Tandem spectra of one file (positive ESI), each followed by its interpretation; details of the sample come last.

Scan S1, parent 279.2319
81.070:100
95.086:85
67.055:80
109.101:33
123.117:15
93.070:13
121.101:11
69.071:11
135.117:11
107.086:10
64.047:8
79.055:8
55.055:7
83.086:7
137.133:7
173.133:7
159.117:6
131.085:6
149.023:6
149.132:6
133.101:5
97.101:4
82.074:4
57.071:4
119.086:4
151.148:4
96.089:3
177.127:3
[M+H]+ of FA 18:3, C18H30O2; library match, given at the level the spectrum supports. Double-bond position and branching are not determined. Compound class: fatty acid. Eluted at 433 s.
Fragment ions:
- 55.055 = C4H7+
- 67.055 = C5H7+
- 69.071 = C5H9+
- 79.055 = C6H7+
- 81.070 = C6H9+
- 83.086 = C6H11+
- 93.070 = C7H9+
- 95.086 = C7H11+
- 97.101 = C7H13+
- 107.086 = C8H11+
- 109.101 = C8H13+
- 119.086 = C9H11+
- 123.117 = C9H15+
- 131.085 = C10H11+
- 137.133 = C10H17+
- 149.132 = C11H17+
- 151.148 = C11H19+
- 177.127 = C12H17O+

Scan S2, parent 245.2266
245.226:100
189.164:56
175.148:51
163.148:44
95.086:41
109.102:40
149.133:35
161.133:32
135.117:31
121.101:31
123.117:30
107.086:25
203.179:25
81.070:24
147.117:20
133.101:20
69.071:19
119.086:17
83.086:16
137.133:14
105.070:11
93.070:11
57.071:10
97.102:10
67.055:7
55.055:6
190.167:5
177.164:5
Not annotated. Eluted at 437 s.

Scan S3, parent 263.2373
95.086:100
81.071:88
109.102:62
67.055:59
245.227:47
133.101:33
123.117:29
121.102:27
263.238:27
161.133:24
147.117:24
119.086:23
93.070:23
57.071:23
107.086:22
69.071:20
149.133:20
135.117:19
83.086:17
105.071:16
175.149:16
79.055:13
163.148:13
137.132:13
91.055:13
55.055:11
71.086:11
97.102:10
Level 2: 2,4,6-Tri-tert-butylphenol | C18H30O | [M+H]+ | CC(C)(C)c1cc(C(C)(C)C)cc(C(C)(C)C)c1O. (Benzene and substituted derivatives). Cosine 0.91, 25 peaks. Eluted at 442 s.
Fragment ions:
- 55.055 = C4H7+
- 57.071 = C4H9+
- 67.055 = C5H7+
- 69.071 = C5H9+
- 79.055 = C6H7+
- 81.071 = C6H9+
- 83.086 = C6H11+
- 91.055 = C7H7+
- 93.070 = C7H9+
- 95.086 = C7H11+
- 105.071 = C8H9+
- 107.086 = C8H11+
- 109.102 = C8H13+
- 119.086 = C9H11+
- 123.117 = C9H15+
- 149.133 = C11H17+
- 161.133 = C12H17+
- 163.148 = C12H19+
- 175.149 = C13H19+
- 245.227 = C18H29+
- 263.238 = C18H31O+ (precursor)

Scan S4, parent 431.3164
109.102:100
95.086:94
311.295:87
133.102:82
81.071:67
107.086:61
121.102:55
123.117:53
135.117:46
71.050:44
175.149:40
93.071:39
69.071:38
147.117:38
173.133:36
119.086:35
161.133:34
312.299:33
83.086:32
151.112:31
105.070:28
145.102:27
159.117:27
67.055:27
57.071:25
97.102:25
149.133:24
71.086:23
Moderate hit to Hecogenin, CC1CCC2(OC1)OC1CC3C4CCC5CC(O)CCC5(C)C4CC(=O)C3(C)C1C2C; C27H42O4 as [M+H]+. The formula is firmer than the structure. Belongs to Lipids and lipid-like molecules / Prenol lipids. Eluted at 443 s.
Fragment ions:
- 57.071 = C4H9+
- 67.055 = C5H7+
- 69.071 = C5H9+
- 71.086 = C5H11+
- 81.071 = C6H9+
- 83.086 = C6H11+
- 93.071 = C7H9+
- 95.086 = C7H11+
- 105.070 = C8H9+
- 107.086 = C8H11+
- 109.102 = C8H13+
- 119.086 = C9H11+
- 123.117 = C9H15+
- 145.102 = C11H13+
- 159.117 = C12H15+
- 161.133 = C12H17+
- 173.133 = C13H17+
- 311.295 = C20H39O2+

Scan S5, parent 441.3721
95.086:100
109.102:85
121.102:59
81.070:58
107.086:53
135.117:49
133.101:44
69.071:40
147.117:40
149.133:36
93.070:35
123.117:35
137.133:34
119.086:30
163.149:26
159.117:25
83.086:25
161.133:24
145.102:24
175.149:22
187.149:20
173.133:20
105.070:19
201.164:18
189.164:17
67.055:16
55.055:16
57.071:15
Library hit: Protopanaxatriol; C30H52O4; [M+H-2H2O]+; CC(C)=CCCC(C)(O)C1CCC2(C)C1C(O)CC1C3(C)CCC(O)C(C)(C)C3C(O)CC12C. Regioisomers cannot be ruled out by MS2. Compound class: Lipids and lipid-like molecules / Prenol lipids. Eluted at 445 s.
Fragment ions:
- 55.055 = C4H7+
- 57.071 = C4H9+
- 67.055 = C5H7+
- 69.071 = C5H9+
- 81.070 = C6H9+
- 83.086 = C6H11+
- 93.070 = C7H9+
- 95.086 = C7H11+
- 105.070 = C8H9+
- 107.086 = C8H11+
- 109.102 = C8H13+
- 119.086 = C9H11+
- 123.117 = C9H15+
- 145.102 = C11H13+
- 149.133 = C11H17+
- 159.117 = C12H15+
- 161.133 = C12H17+
- 163.149 = C12H19+
- 173.133 = C13H17+
- 175.149 = C13H19+
- 187.149 = C14H19+
- 189.164 = C14H21+
- 201.164 = C15H21+

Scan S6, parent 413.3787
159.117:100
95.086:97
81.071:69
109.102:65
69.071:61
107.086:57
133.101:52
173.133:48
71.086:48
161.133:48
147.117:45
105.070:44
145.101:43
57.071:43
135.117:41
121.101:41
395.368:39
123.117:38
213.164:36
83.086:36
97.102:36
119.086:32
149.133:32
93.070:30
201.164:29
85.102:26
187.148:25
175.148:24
No annotation. Eluted at 445 s.

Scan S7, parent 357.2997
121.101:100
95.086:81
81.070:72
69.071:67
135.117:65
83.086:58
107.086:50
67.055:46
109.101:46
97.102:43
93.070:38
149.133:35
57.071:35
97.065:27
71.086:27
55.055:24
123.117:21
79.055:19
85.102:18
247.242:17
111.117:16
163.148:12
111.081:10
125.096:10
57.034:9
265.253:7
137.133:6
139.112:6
MG 18:1, C21H40O4, [M+H]+ (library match). Compound class: monoacylglycerol. Eluted at 448 s.
Fragment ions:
- 55.055 = C4H7+
- 57.034 = C3H5O+
- 57.071 = C4H9+
- 67.055 = C5H7+
- 69.071 = C5H9+
- 71.086 = C5H11+
- 79.055 = C6H7+
- 81.070 = C6H9+
- 83.086 = C6H11+
- 85.102 = C6H13+
- 93.070 = C7H9+
- 95.086 = C7H11+
- 97.065 = C6H9O+
- 97.102 = C7H13+
- 107.086 = C8H11+
- 109.101 = C8H13+
- 111.081 = C7H11O+
- 111.117 = C8H15+
- 123.117 = C9H15+
- 125.096 = C8H13O+
- 137.133 = C10H17+
- 139.112 = C9H15O+
- 149.133 = C11H17+
- 163.148 = C12H19+
- 247.242 = C18H31+
- 265.253 = C18H33O+

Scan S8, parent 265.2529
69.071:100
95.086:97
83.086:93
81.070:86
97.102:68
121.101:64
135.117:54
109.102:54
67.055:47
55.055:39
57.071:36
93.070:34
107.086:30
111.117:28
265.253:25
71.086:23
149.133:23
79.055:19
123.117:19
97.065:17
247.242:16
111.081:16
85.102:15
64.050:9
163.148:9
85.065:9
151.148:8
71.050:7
Lipid FA 18:1 (C18H34O2, [M+H-H2O]+), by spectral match. Class: fatty acid. Eluted at 449 s.
Fragment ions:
- 55.055 = C4H7+
- 57.071 = C4H9+
- 67.055 = C5H7+
- 69.071 = C5H9+
- 71.050 = C4H7O+
- 71.086 = C5H11+
- 79.055 = C6H7+
- 81.070 = C6H9+
- 83.086 = C6H11+
- 85.065 = C5H9O+
- 85.102 = C6H13+
- 93.070 = C7H9+
- 95.086 = C7H11+
- 97.065 = C6H9O+
- 97.102 = C7H13+
- 107.086 = C8H11+
- 109.102 = C8H13+
- 111.081 = C7H11O+
- 111.117 = C8H15+
- 123.117 = C9H15+
- 149.133 = C11H17+
- 151.148 = C11H19+
- 163.148 = C12H19+
- 247.242 = C18H31+
- 265.253 = C18H33O+ (precursor)

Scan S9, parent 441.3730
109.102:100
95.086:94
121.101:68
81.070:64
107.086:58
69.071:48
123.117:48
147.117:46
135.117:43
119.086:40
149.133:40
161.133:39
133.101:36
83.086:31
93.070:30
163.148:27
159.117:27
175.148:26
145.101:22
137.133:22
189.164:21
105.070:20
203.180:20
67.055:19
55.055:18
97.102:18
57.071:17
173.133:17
Protopanaxatriol, C30H52O4, [M+H-2H2O]+, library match (level 2). SMILES CC(C)=CCCC(C)(O)C1CCC2(C)C1C(O)CC1C3(C)CCC(O)C(C)(C)C3C(O)CC12C. Compound class: Prenol lipids. Eluted at 449 s.
Fragment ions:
- 55.055 = C4H7+
- 57.071 = C4H9+
- 67.055 = C5H7+
- 69.071 = C5H9+
- 81.070 = C6H9+
- 83.086 = C6H11+
- 93.070 = C7H9+
- 95.086 = C7H11+
- 105.070 = C8H9+
- 107.086 = C8H11+
- 109.102 = C8H13+
- 119.086 = C9H11+
- 123.117 = C9H15+
- 145.101 = C11H13+
- 149.133 = C11H17+
- 159.117 = C12H15+
- 161.133 = C12H17+
- 163.148 = C12H19+
- 173.133 = C13H17+
- 175.148 = C13H19+
- 189.164 = C14H21+

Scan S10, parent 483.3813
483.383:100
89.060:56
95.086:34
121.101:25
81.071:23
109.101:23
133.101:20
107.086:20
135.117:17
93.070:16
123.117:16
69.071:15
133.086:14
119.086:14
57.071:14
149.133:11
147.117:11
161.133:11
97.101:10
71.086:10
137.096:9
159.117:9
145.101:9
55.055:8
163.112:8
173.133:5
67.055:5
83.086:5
Ion C32H51O3+; neutral C32H50O3, RDBE 8; structure open. Eluted at 450 s.
Fragment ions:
- 55.055 = C4H7+
- 57.071 = C4H9+
- 67.055 = C5H7+
- 69.071 = C5H9+
- 71.086 = C5H11+
- 81.071 = C6H9+
- 83.086 = C6H11+
- 93.070 = C7H9+
- 95.086 = C7H11+
- 97.101 = C7H13+
- 107.086 = C8H11+
- 109.101 = C8H13+
- 119.086 = C9H11+
- 123.117 = C9H15+
- 137.096 = C9H13O+
- 145.101 = C11H13+
- 149.133 = C11H17+
- 159.117 = C12H15+
- 161.133 = C12H17+
- 163.112 = C11H15O+
- 173.133 = C13H17+
- 483.383 = C32H51O3+ (precursor)

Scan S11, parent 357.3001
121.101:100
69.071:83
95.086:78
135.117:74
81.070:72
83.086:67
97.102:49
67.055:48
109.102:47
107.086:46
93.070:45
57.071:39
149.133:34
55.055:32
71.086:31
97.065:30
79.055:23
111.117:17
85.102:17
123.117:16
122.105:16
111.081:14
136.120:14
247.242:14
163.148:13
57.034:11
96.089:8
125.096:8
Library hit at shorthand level: MG 18:1 | C21H40O4 | [M+H]+. Class: monoacylglycerol. Eluted at 450 s.
Fragment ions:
- 55.055 = C4H7+
- 57.034 = C3H5O+
- 57.071 = C4H9+
- 67.055 = C5H7+
- 69.071 = C5H9+
- 71.086 = C5H11+
- 79.055 = C6H7+
- 81.070 = C6H9+
- 83.086 = C6H11+
- 85.102 = C6H13+
- 93.070 = C7H9+
- 95.086 = C7H11+
- 97.065 = C6H9O+
- 97.102 = C7H13+
- 107.086 = C8H11+
- 109.102 = C8H13+
- 111.081 = C7H11O+
- 111.117 = C8H15+
- 123.117 = C9H15+
- 125.096 = C8H13O+
- 149.133 = C11H17+
- 163.148 = C12H19+
- 247.242 = C18H31+

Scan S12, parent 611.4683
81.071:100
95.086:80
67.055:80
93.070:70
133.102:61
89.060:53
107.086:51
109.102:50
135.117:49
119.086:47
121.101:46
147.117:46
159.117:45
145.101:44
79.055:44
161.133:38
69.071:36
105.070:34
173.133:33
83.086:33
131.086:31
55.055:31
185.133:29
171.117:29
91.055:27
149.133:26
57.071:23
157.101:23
Unknown. Eluted at 450 s.

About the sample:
Sample origin: Euphorbiaceae
Acquired on: Q-Exactive Plus
Preparation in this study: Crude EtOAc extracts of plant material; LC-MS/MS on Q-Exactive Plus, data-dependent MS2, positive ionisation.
Run details: extract: ethyl acetate; material: plant crude extract; setting: New Caledonia; method: Q-Exactive Plus, ddMS2, positive mode
Data set: New Caledonian Euphorbiaceae part2
